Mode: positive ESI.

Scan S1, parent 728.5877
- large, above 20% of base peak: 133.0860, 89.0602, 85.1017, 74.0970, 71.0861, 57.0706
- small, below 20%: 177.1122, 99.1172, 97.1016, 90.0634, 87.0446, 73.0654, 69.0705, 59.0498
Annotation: Composition C38H82NO11+; not identified further. Class: Organooxygen compounds. (p = 0.94). tR 10.9 min.
Assigned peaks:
  57.0706 = C4H9+
  59.0498 = C3H7O+
  69.0705 = C5H9+
  71.0861 = C5H11+
  73.0654 = C4H9O+
  85.1017 = C6H13+
  87.0446 = C4H7O2+
  97.1016 = C7H13+
  99.1172 = C7H15+

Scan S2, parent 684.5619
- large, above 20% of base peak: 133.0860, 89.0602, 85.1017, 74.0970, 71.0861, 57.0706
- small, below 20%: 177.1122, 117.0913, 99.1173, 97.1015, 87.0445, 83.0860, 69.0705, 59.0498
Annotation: Composition C36H78NO10+; not identified further. Class: Organooxygen compounds. (p = 0.98). tR 10.9 min.
Assigned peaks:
  57.0706 = C4H9+
  59.0498 = C3H7O+
  69.0705 = C5H9+
  71.0861 = C5H11+
  83.0860 = C6H11+
  85.1017 = C6H13+
  87.0445 = C4H7O2+
  97.1015 = C7H13+
  99.1173 = C7H15+
  117.0913 = C6H13O2+

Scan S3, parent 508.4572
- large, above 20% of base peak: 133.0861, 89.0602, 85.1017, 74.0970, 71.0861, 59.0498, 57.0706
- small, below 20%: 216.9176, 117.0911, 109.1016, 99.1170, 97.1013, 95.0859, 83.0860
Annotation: Composition C28H62NO6+; not identified further. (p = 0.93). tR 11.0 min.
Assigned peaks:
  57.0706 = C4H9+
  59.0498 = C3H7O+
  71.0861 = C5H11+
  83.0860 = C6H11+
  85.1017 = C6H13+
  95.0859 = C7H11+
  97.1013 = C7H13+
  99.1170 = C7H15+
  109.1016 = C8H13+
  117.0911 = C6H13O2+

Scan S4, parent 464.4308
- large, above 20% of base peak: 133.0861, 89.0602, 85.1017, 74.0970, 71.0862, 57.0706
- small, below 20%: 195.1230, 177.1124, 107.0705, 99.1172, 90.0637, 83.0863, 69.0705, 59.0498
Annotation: Composition C26H58NO5+; not identified further. Class: Organooxygen compounds. (p = 0.99). tR 11.0 min.
Assigned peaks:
  57.0706 = C4H9+
  59.0498 = C3H7O+
  69.0705 = C5H9+
  71.0862 = C5H11+
  83.0863 = C6H11+
  85.1017 = C6H13+
  99.1172 = C7H15+
  107.0705 = C4H11O3+
  195.1230 = C8H19O5+

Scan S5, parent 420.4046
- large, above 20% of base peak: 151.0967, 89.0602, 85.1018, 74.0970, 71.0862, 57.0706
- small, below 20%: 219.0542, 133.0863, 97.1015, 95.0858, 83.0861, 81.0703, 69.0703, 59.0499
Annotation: Composition C24H54NO4+; not identified further. Class: Organooxygen compounds. (p = 0.98). tR 11.1 min.
Assigned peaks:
  57.0706 = C4H9+
  59.0499 = C3H7O+
  69.0703 = C5H9+
  71.0862 = C5H11+
  81.0703 = C6H9+
  83.0861 = C6H11+
  85.1018 = C6H13+
  95.0858 = C7H11+
  97.1015 = C7H13+
  151.0967 = C6H15O4+

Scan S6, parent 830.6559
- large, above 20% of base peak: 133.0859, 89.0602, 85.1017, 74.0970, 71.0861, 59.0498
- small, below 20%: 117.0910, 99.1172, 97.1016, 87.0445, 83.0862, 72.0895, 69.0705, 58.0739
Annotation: Composition C43H92NO13+; not identified further. Class: Organooxygen compounds. (p = 0.94). tR 11.1 min.
Assigned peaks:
  59.0498 = C3H7O+
  69.0705 = C5H9+
  71.0861 = C5H11+
  83.0862 = C6H11+
  85.1017 = C6H13+
  87.0445 = C4H7O2+
  89.0602 = C4H9O2+
  97.1016 = C7H13+
  99.1172 = C7H15+
  117.0910 = C6H13O2+

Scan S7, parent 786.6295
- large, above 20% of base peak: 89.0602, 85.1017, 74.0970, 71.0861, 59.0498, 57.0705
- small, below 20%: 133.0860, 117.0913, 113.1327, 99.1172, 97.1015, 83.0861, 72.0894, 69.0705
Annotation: Composition C41H88NO12+; not identified further. Class: Organooxygen compounds. (p = 0.93). tR 11.1 min.
Assigned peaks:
  57.0705 = C4H9+
  59.0498 = C3H7O+
  69.0705 = C5H9+
  71.0861 = C5H11+
  83.0861 = C6H11+
  85.1017 = C6H13+
  97.1015 = C7H13+
  99.1172 = C7H15+
  113.1327 = C8H17+
  117.0913 = C6H13O2+

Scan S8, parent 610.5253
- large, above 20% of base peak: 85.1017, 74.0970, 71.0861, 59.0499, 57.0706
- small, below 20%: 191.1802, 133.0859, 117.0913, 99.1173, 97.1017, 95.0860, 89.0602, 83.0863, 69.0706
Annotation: Composition C33H72NO8+; not identified further. Class: Organooxygen compounds. (p = 0.96). tR 11.2 min.
Assigned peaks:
  57.0706 = C4H9+
  59.0499 = C3H7O+
  69.0706 = C5H9+
  71.0861 = C5H11+
  83.0863 = C6H11+
  85.1017 = C6H13+
  95.0860 = C7H11+
  97.1017 = C7H13+
  99.1173 = C7H15+
  117.0913 = C6H13O2+
  191.1802 = C14H23+

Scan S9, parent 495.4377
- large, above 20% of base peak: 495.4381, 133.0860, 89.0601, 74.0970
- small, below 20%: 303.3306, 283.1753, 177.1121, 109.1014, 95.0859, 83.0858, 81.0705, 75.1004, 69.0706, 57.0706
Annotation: C29H60NaO4+; most likely C29H60O4 as [M+Na]+. No structure assigned. Class: Fatty Acyls. Another ion of the same compound would help confirm this. (p = 0.92). tR 11.2 min.
Assigned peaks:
  57.0706 = C4H9+
  69.0706 = C5H9+
  81.0705 = C6H9+
  83.0858 = C6H11+
  95.0859 = C7H11+
  109.1014 = C8H13+
  495.4381 = C29H60NaO4+ (precursor)

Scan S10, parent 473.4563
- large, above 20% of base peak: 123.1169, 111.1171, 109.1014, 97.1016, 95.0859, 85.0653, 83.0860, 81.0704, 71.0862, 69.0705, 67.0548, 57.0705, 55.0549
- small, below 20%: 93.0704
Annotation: C29H61O4+; most likely C29H60O4 as [M+H]+. No structure assigned. Class: Fatty Acyls. (p = 0.94). tR 11.2 min.
Assigned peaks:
  55.0549 = C4H7+
  57.0705 = C4H9+
  67.0548 = C5H7+
  69.0705 = C5H9+
  71.0862 = C5H11+
  81.0704 = C6H9+
  83.0860 = C6H11+
  85.0653 = C5H9O+
  93.0704 = C7H9+
  95.0859 = C7H11+
  97.1016 = C7H13+
  109.1014 = C8H13+
  111.1171 = C8H15+

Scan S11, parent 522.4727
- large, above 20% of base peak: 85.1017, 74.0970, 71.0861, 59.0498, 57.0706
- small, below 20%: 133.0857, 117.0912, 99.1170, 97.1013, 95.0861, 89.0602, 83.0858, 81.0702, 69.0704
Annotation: Composition C29H64NO6+; not identified further. Class: Organooxygen compounds. (p = 0.95). tR 11.2 min.
Assigned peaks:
  57.0706 = C4H9+
  59.0498 = C3H7O+
  69.0704 = C5H9+
  71.0861 = C5H11+
  81.0702 = C6H9+
  83.0858 = C6H11+
  85.1017 = C6H13+
  95.0861 = C7H11+
  97.1013 = C7H13+
  99.1170 = C7H15+
  117.0912 = C6H13O2+

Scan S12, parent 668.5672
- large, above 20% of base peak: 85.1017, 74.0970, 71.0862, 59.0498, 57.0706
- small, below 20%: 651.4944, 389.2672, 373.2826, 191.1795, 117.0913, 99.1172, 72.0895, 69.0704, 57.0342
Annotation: Composition C36H78NO9+; not identified further. Class: Organooxygen compounds. (p = 0.95). tR 11.3 min.
Assigned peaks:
  57.0342 = C3H5O+
  57.0706 = C4H9+
  59.0498 = C3H7O+
  69.0704 = C5H9+
  71.0862 = C5H11+
  85.1017 = C6H13+
  99.1172 = C7H15+
  117.0913 = C6H13O2+
  191.1795 = C14H23+

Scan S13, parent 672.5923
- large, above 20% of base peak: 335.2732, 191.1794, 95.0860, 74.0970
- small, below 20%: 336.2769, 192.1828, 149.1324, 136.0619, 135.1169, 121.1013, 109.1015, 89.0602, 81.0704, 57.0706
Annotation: Composition C43H78NO4+; not identified further. (p = 0.93). tR 11.3 min.
Assigned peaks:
  57.0706 = C4H9+
  81.0704 = C6H9+
  95.0860 = C7H11+
  109.1015 = C8H13+
  149.1324 = C11H17+
  191.1794 = C14H23+
  335.2732 = C25H35+

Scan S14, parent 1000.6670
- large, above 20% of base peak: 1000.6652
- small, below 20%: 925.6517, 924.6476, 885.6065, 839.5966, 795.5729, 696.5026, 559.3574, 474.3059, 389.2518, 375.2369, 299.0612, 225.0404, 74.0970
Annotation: Unknown. tR 11.4 min.

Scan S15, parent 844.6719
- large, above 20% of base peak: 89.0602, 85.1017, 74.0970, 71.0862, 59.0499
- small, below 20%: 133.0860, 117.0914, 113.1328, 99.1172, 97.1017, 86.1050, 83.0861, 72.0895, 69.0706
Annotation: Composition C44H94NO13+; not identified further. Class: Organooxygen compounds. (p = 0.94). tR 11.4 min.
Assigned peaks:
  59.0499 = C3H7O+
  69.0706 = C5H9+
  71.0862 = C5H11+
  83.0861 = C6H11+
  85.1017 = C6H13+
  97.1017 = C7H13+
  99.1172 = C7H15+
  113.1328 = C8H17+
  117.0914 = C6H13O2+

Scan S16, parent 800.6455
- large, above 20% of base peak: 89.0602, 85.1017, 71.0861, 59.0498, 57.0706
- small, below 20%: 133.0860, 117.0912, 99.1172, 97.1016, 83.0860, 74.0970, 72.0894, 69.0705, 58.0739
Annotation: C42H90NO12+; most likely C42H86O12 as [M+NH4]+. No structure assigned. (p = 0.92). tR 11.4 min.
Assigned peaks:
  57.0706 = C4H9+
  59.0498 = C3H7O+
  69.0705 = C5H9+
  71.0861 = C5H11+
  83.0860 = C6H11+
  85.1017 = C6H13+
  97.1016 = C7H13+
  99.1172 = C7H15+
  117.0912 = C6H13O2+

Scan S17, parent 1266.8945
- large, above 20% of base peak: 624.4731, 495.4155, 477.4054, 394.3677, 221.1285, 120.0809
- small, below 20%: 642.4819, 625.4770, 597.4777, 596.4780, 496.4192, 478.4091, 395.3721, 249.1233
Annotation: No annotation. tR 11.4 min.

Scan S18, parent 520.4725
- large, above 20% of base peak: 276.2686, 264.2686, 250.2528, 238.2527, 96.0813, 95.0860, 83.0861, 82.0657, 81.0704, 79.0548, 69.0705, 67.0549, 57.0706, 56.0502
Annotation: Level 3: Cer 33:3;O2 | C33H61NO3 | [M+H]+. tR 11.5 min.
Assigned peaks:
  56.0502 = C3H6N+
  57.0706 = C4H9+
  67.0549 = C5H7+
  69.0705 = C5H9+
  79.0548 = C6H7+
  81.0704 = C6H9+
  82.0657 = C5H8N+
  83.0861 = C6H11+
  95.0860 = C7H11+
  96.0813 = C6H10N+
  238.2527 = C16H32N+
  250.2528 = C17H32N+
  264.2686 = C18H34N+
  276.2686 = C19H34N+

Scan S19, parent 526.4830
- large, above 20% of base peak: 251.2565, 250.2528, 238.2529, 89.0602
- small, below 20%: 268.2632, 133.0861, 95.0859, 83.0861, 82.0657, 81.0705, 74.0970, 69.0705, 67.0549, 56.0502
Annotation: Composition C32H64NO4+; not identified further. (p = 1.00). tR 11.5 min.
Assigned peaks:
  56.0502 = C3H6N+
  67.0549 = C5H7+
  69.0705 = C5H9+
  74.0970 = C4H12N+
  81.0705 = C6H9+
  82.0657 = C5H8N+
  83.0861 = C6H11+
  95.0859 = C7H11+
  238.2529 = C16H32N+
  250.2528 = C17H32N+
  268.2632 = C17H34NO+

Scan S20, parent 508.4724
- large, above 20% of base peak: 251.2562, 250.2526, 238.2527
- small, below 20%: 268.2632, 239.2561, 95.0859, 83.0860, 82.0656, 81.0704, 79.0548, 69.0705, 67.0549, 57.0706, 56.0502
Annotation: [M+H]+ of Cer 32:2;O2, C32H61NO3. (p = 0.93). tR 11.5 min.
Assigned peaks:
  56.0502 = C3H6N+
  67.0549 = C5H7+
  69.0705 = C5H9+
  81.0704 = C6H9+
  82.0656 = C5H8N+
  95.0859 = C7H11+
  238.2527 = C16H32N+
  250.2526 = C17H32N+
  268.2632 = C17H34NO+

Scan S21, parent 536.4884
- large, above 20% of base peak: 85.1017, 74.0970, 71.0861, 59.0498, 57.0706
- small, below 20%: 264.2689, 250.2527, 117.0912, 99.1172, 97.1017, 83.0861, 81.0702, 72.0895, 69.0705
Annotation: Composition C30H66NO6+; not identified further. (p = 0.93). tR 11.5 min.
Assigned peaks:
  57.0706 = C4H9+
  59.0498 = C3H7O+
  69.0705 = C5H9+
  71.0861 = C5H11+
  81.0702 = C6H9+
  83.0861 = C6H11+
  85.1017 = C6H13+
  97.1017 = C7H13+
  99.1172 = C7H15+
  117.0912 = C6H13O2+
  250.2527 = C17H32N+
  264.2689 = C18H34N+

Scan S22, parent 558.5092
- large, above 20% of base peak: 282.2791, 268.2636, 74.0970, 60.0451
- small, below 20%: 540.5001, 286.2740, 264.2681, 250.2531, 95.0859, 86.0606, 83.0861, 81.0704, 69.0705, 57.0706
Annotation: C33H68NO5+; most likely C33H67NO5 as [M+H]+. No structure assigned. Class: Sphingolipids. (p = 0.96). tR 11.7 min.
Assigned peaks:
  57.0706 = C4H9+
  60.0451 = C2H6NO+
  69.0705 = C5H9+
  74.0970 = C4H12N+
  81.0704 = C6H9+
  83.0861 = C6H11+
  86.0606 = C4H8NO+
  95.0859 = C7H11+
  250.2531 = C17H32N+
  264.2681 = C18H34N+
  268.2636 = C17H34NO+
  282.2791 = C18H36NO+
  286.2740 = C17H36NO2+
  540.5001 = C33H66NO4+ (H2O lost)

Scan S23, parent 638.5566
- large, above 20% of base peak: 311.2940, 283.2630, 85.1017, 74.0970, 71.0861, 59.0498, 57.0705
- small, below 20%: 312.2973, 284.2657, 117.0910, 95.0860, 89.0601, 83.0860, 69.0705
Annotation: Composition C35H76NO8+; not identified further. Class: Organooxygen compounds. (p = 0.93). tR 11.8 min.
Assigned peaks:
  57.0705 = C4H9+
  59.0498 = C3H7O+
  69.0705 = C5H9+
  71.0861 = C5H11+
  83.0860 = C6H11+
  85.1017 = C6H13+
  95.0860 = C7H11+
  117.0910 = C6H13O2+
  283.2630 = C18H35O2+
  311.2940 = C20H39O2+

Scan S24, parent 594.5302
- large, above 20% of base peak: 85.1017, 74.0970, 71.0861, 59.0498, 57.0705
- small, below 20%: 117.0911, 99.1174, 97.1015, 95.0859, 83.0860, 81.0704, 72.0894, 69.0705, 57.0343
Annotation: Composition C33H72NO7+; not identified further. Class: Organooxygen compounds. (p = 0.98). tR 11.9 min.
Assigned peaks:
  57.0343 = C3H5O+
  57.0705 = C4H9+
  59.0498 = C3H7O+
  69.0705 = C5H9+
  71.0861 = C5H11+
  81.0704 = C6H9+
  83.0860 = C6H11+
  85.1017 = C6H13+
  95.0859 = C7H11+
  97.1015 = C7H13+
  99.1174 = C7H15+
  117.0911 = C6H13O2+

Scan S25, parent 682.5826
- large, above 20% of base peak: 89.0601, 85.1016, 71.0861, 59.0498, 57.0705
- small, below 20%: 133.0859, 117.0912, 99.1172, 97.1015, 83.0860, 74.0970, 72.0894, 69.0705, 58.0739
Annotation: C37H80NO9+; most likely C37H76O9 as [M+NH4]+. No structure assigned. Class: Organooxygen compounds. (p = 0.93). tR 11.9 min.
Assigned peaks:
  57.0705 = C4H9+
  59.0498 = C3H7O+
  69.0705 = C5H9+
  71.0861 = C5H11+
  83.0860 = C6H11+
  85.1016 = C6H13+
  97.1015 = C7H13+
  99.1172 = C7H15+
  117.0912 = C6H13O2+
Possible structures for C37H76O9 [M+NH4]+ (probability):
  CCCCCCCCCCCCCOCC(C)OCC(C)OCC(C)OCC(C)OCC(C)OCC(C)OCC(C)OCC(C)O (in silico), p=0.13
  CCCCCCCCCCCCCCCOCC(C)OCC(C)OCC(C)OCC(C)OCC(C)OCC(C)OCCOCCO, p=0.06
  not listed, p=0.81

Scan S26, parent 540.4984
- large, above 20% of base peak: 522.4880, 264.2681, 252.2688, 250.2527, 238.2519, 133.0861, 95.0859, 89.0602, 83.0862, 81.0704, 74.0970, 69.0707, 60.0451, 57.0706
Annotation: Composition C33H66NO4+; not identified further. (p = 1.00). tR 11.9 min.
Assigned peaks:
  57.0706 = C4H9+
  60.0451 = C2H6NO+
  69.0707 = C5H9+
  74.0970 = C4H12N+
  81.0704 = C6H9+
  83.0862 = C6H11+
  95.0859 = C7H11+
  250.2527 = C17H32N+
  252.2688 = C17H34N+
  264.2681 = C18H34N+
  522.4880 = C33H64NO3+ (H2O lost)

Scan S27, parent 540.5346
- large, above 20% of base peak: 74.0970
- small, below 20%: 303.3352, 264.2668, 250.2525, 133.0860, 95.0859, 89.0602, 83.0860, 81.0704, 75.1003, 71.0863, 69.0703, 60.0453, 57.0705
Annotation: Composition C34H70NO3+; not identified further. (p = 0.98). tR 12.0 min.
Assigned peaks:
  57.0705 = C4H9+
  74.0970 = C4H12N+
  250.2525 = C17H32N+

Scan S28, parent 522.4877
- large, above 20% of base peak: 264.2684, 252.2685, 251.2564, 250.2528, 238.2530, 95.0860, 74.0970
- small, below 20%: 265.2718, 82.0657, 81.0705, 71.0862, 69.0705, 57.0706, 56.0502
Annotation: ceramide; Cer 33:2;O2; C33H63NO3; [M+H]+. tR 12.1 min.
Assigned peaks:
  56.0502 = C3H6N+
  57.0706 = C4H9+
  69.0705 = C5H9+
  71.0862 = C5H11+
  74.0970 = C4H12N+
  81.0705 = C6H9+
  82.0657 = C5H8N+
  95.0860 = C7H11+
  238.2530 = C16H32N+
  250.2528 = C17H32N+
  252.2685 = C17H34N+
  264.2684 = C18H34N+

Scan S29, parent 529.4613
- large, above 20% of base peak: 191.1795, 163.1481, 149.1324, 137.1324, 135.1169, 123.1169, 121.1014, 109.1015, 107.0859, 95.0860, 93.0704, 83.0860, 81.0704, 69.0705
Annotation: Composition C35H61O3+; not identified further. Class: Prenol lipids. (p = 0.99). tR 12.1 min.
Assigned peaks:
  69.0705 = C5H9+
  81.0704 = C6H9+
  83.0860 = C6H11+
  93.0704 = C7H9+
  95.0860 = C7H11+
  107.0859 = C8H11+
  109.1015 = C8H13+
  137.1324 = C10H17+
  149.1324 = C11H17+
  163.1481 = C12H19+
  191.1795 = C14H23+

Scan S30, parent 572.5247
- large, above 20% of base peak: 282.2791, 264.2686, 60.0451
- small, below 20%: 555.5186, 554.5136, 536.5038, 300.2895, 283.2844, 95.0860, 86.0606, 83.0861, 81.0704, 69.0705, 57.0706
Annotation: C34H70NO5+; most likely C34H69NO5 as [M+H]+. No structure assigned. Class: Sphingolipids. (p = 0.96). tR 12.2 min.
Assigned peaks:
  57.0706 = C4H9+
  60.0451 = C2H6NO+
  69.0705 = C5H9+
  81.0704 = C6H9+
  83.0861 = C6H11+
  86.0606 = C4H8NO+
  95.0860 = C7H11+
  264.2686 = C18H34N+
  282.2791 = C18H36NO+
  300.2895 = C18H38NO2+
  536.5038 = C34H66NO3+ (2 H2O lost)
  554.5136 = C34H68NO4+ (H2O lost)

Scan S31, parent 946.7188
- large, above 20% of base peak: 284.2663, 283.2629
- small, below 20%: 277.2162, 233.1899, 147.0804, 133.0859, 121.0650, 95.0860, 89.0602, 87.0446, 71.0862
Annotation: C52H100NO13+; most likely C52H96O13 as [M+NH4]+. No structure assigned. Class: Benzene and substituted derivatives. (p = 0.90). tR 12.2 min.
Assigned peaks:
  71.0862 = C5H11+
  121.0650 = C8H9O+
  233.1899 = C16H25O+
  277.2162 = C18H29O2+
  283.2629 = C18H35O2+
Possible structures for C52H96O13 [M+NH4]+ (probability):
  CCCCCCCCCCCCCCCC(=O)OCCOCCOCCOCCOCCOCCOCCOCCOCCOCCOCCOc1ccc(CCCCCCCC)cc1, p=0.47
  not listed, p=0.53

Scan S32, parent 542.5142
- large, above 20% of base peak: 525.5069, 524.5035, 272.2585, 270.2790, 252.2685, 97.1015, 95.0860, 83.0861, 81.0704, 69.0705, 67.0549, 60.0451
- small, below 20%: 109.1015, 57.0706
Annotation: C33H68NO4+; most likely C33H67NO4 as [M+H]+. No structure assigned. Class: Sphingolipids. (p = 0.98). tR 12.2 min.
Assigned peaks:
  57.0706 = C4H9+
  60.0451 = C2H6NO+
  67.0549 = C5H7+
  69.0705 = C5H9+
  81.0704 = C6H9+
  83.0861 = C6H11+
  95.0860 = C7H11+
  97.1015 = C7H13+
  109.1015 = C8H13+
  252.2685 = C17H34N+
  270.2790 = C17H36NO+
  272.2585 = C16H34NO2+
  524.5035 = C33H66NO3+ (H2O lost)

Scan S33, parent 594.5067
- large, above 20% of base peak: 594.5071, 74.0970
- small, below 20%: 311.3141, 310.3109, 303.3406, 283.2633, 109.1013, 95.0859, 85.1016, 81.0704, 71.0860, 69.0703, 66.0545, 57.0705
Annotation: [M+Na]+ of Cer 34:0;O4, C34H69NO5. Another ion of the same compound would help confirm this. (p = 0.92). tR 12.2 min.
Assigned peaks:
  57.0705 = C4H9+
  69.0703 = C5H9+
  71.0860 = C5H11+
  74.0970 = C4H12N+
  81.0704 = C6H9+
  85.1016 = C6H13+
  95.0859 = C7H11+
  109.1013 = C8H13+
  283.2633 = C18H35O2+
  310.3109 = C20H40NO+
  594.5071 = C34H69NNaO5+ (precursor)

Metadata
Source given for the study: environmental samples
Mass spectrometer: Q Exactive HF
Preparation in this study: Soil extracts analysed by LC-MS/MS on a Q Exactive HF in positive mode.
Material: forest soil
Setting: forest
Method: positive mode LC-MS/MS, Q Exactive HF
Data set: Tuebingen Forest Soil Meta-Metabolome
Tags: Soil, Meta-Metabolome
Accession: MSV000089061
